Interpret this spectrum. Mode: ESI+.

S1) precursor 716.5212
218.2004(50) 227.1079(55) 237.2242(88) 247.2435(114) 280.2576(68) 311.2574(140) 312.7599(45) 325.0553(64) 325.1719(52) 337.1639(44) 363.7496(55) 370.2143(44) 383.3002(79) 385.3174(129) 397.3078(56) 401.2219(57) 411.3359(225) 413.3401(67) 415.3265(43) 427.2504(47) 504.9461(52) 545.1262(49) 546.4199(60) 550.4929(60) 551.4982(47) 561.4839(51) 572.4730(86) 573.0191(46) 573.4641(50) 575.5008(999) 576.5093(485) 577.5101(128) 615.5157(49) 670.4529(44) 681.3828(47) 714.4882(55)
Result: [M+H]+ of PE 34:2, C39H74NO8P (rule-based lipid annotation). Sum composition; the individual chains are not resolved. It comes off at 730 s.
Peaks: 576.5093 C33H71NO4P+; 575.5008 C37H67O4+; 573.4641 C33H66O5P+; 550.4929 C31H69NO4P+; 397.3078 C20H46O5P+; 370.2143 C19H33NO4P+; 311.2574 C19H35O3+

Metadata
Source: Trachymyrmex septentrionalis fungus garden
Instrument: maXis
Extract: dichloromethane/methanol
Material: fungus garden
Method: C18 reversed phase, ESI, maXis Q-TOF
Project: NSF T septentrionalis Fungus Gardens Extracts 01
